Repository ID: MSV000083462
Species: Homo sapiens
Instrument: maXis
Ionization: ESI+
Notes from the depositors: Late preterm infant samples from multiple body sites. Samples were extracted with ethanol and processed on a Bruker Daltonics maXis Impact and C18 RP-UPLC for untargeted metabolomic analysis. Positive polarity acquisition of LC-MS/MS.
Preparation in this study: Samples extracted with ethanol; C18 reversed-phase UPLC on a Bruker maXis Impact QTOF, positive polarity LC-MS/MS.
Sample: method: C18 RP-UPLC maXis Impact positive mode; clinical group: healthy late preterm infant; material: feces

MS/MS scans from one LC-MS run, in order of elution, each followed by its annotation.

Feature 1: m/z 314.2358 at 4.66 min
85.029; 51 <C4H5O2+> / 105.034; 37 <C7H5O+> / 106.037; 2 / 135.117; 3 / 144.104; 6 <C7H14NO2+>
149.061; 100 <C9H9O2+> / 150.064; 12 / 153.129; 3 / 255.163; 5 <C14H23O4+> / 314.236; 13 <precursor>
ID: CAR 10:1, C17H31NO4, [M+H]+; acylcarnitine by its class-specific fragments.

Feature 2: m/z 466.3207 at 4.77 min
107.087; 6 <C8H11+> / 119.086; 7 <C9H11+> / 133.102; 7 <C10H13+> / 145.102; 8 <C11H13+> / 147.118; 7 <C11H15+>
157.102; 5 <C12H13+> / 158.083; 22 <C7H12NO3+> / 159.118; 13 <C12H15+> / 161.135; 6 <C12H17+> / 171.119; 6 <C13H15+>
183.118; 5 <C14H15+> / 185.134; 7 <C14H17+> / 197.134; 4 <C15H17+> / 199.149; 17 <C15H19+> / 209.134; 21 <C16H17+>
211.149; 10 <C16H19+> / 213.166; 19 <C16H21+> / 215.181; 5 / 225.165; 8 <C17H21+> / 227.146; 30 <C16H19O+>
227.182; 14 <C17H23+> / 229.161; 8 <C16H21O+> / 237.167; 5 <C18H21+> / 241.198; 7 <C18H25+> / 243.177; 5 <C17H23O+>
293.228; 6 / 295.206; 5 / 295.244; 7 / 309.261; 5 / 319.245; 36 <C24H31+>
320.248; 10 / 337.256; 75 <C24H33O+> / 338.259; 20 / 412.289; 100 <C26H38NO3+> / 413.291; 29
430.301; 8
ID: Neutral formula C26H43NO6 ([M+H]+); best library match glycocholic acid, SMILES CC(CCC(=O)NCC(=O)O)C1CCC2C3C(O)CC4CC(O)CCC4(C)C3CC(O)C12C. Could also be glycohyocholic acid (CC(CCC(=O)NCC(=O)O)C1CCC2C3C(O)C(O)C4CC(O)CCC4(C)C3CCC12C). Class: Lipids and lipid-like molecules > Steroids and steroid derivatives.

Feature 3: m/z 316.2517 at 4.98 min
85.029; 93 <C4H5O2+> / 86.032; 3 / 95.086; 2 / 105.034; 41 <C7H5O+> / 106.037; 3
144.103; 11 <C7H14NO2+> / 149.061; 100 <C9H9O2+> / 150.065; 10 / 155.144; 5 <C10H19O+> / 257.178; 11 <C14H25O4+>
316.251; 18 <precursor>
ID: acylcarnitine; CAR 10:0; C17H33NO4; [M+H]+. Branching and the place of the chain on the backbone are not determined.

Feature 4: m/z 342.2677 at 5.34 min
79.055; 4 <C6H7+> / 81.070; 4 / 83.085; 4 / 85.029; 100 <C4H5O2+> / 86.034; 4
93.071; 3 / 95.044; 3 / 97.068; 6 / 105.034; 98 <C7H5O+> / 106.038; 11
107.086; 4 / 121.101; 4 / 144.103; 16 <C7H14NO2+> / 145.103; 3 / 149.060; 3
163.077; 80 <C10H11O2+> / 163.150; 8 <C12H19+> / 164.080; 10 / 164.154; 3 / 179.003; 4
181.158; 8 <C12H21O+> / 197.015; 3 / 253.138; 4 / 283.194; 11 <C16H27O4+> / 284.196; 4
285.198; 4 / 342.267; 35 <precursor>
ID: [M+H]+ of CAR 12:1, C19H35NO4 (rule-based lipid annotation).

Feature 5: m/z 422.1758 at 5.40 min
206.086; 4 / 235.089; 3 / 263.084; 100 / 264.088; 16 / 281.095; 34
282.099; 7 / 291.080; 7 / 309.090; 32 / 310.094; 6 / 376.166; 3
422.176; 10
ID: Ion C23H24N3O5+, likely [M+H]+ of C23H23N3O5; structure open. Likely class: Harmala alkaloids. (p = 0.90).
Candidates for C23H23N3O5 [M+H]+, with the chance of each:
- CC(C)CC(NC(=O)c1cc2c([nH]c3ccccc32)c(-c2ccc(CO)o2)n1)C(=O)O (in silico): 0.11
- CCC(C)C(NC(=O)c1cc2c([nH]c3ccccc32)c(-c2ccc(CO)o2)n1)C(=O)O (in silico): 0.08
- something else: 0.81

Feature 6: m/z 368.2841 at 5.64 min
81.070; 6 <C6H9+> / 85.029; 100 <C4H5O2+> / 86.031; 2 / 93.070; 3 / 95.087; 4 <C7H11+>
107.086; 4 / 109.100; 4 / 119.086; 3 / 121.101; 3 / 123.082; 2
123.117; 6 <C9H15+> / 133.103; 4 / 144.104; 16 <C7H14NO2+> / 147.119; 3 / 157.051; 4
163.149; 4 <C12H19+> / 189.165; 6 <C14H21+> / 207.177; 4 / 309.210; 2 / 368.284; 52 <precursor>
ID: Fragments are those of a acylcarnitine. Mass fits CAR 14:2, C21H37NO4, as [M+H]+.

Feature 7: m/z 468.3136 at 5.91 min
86.097; 7 <C5H12N+> / 104.108; 29 <C5H14NO+> / 125.000; 6 <C2H6O4P+> / 149.061; 5 <C9H9O2+> / 184.075; 100
185.080; 6 / 197.014; 5 / 215.023; 12 / 261.113; 7 <C8H22O7P+> / 267.055; 5
285.243; 11 <C17H33O3+> / 468.314; 15 <precursor>
ID: [M+H]+ of LPC 14:0, C22H46NO7P (rule-based lipid annotation).

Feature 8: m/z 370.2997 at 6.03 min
81.070; 3 / 83.088; 3 / 85.029; 100 <C4H5O2+> / 86.032; 6 / 93.070; 4
95.086; 3 / 97.065; 5 <C6H9O+> / 105.035; 5 <C7H5O+> / 107.086; 6 <C8H11+> / 111.081; 3
121.104; 4 / 135.119; 11 <C10H15+> / 144.104; 19 <C7H14NO2+> / 149.061; 16 <C9H9O2+> / 191.181; 8 <C14H23+>
209.191; 6 <C14H25O+> / 215.016; 3 / 311.227; 15 / 312.227; 3 / 370.300; 68 <precursor>
ID: Lipid: CAR 14:1 (C21H39NO4, [M+H]+).

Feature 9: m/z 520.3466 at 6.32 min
104.108; 19 <C5H14NO+> / 125.002; 10 <C2H6O4P+> / 149.061; 4 <C9H9O2+> / 163.077; 4 / 184.076; 100
185.080; 6 / 258.114; 5 <C15H16NO3+> / 343.116; 5 / 502.334; 5 <C26H49NO6P+> / 520.346; 17 <precursor>
ID: Lipid: LPC 18:2 (C26H50NO7P, [M+H]+).

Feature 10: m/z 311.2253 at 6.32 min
95.085; 6 <C7H11+> / 105.034; 67 <C7H5O+> / 149.017; 7 / 149.062; 100 <C9H9O2+> / 197.013; 4
215.023; 4 / 285.071; 3 / 293.214; 37 <C18H29O3+> / 294.216; 3
ID: Ion formula C18H31O4+; adduct and structure open. (p = 0.90)

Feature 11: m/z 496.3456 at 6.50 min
86.097; 6 <C5H12N+> / 104.108; 27 <C5H14NO+> / 125.001; 7 <C2H6O4P+> / 184.075; 100 / 185.079; 7
258.114; 3 / 313.278; 5 / 478.335; 4 / 496.346; 18 <precursor>
ID: LPC 16:0, C24H50NO7P, [M+H]+; lysophosphatidylcholine by its class-specific fragments. Branching and the place of the chain on the backbone are not determined.

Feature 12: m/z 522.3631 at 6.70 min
86.097; 6 <C5H12N+> / 104.108; 18 <C5H14NO+> / 105.034; 4 <C7H5O+> / 125.000; 5 <C2H6O4P+> / 149.063; 5
184.076; 100 / 185.080; 7 / 197.014; 3 / 339.295; 6 / 362.131; 4
503.144; 3 / 522.363; 25 <precursor>
ID: Ion formula C26H53NO7P+; adduct and structure open. Likely class: Glycerophospholipids. (p = 1.00)
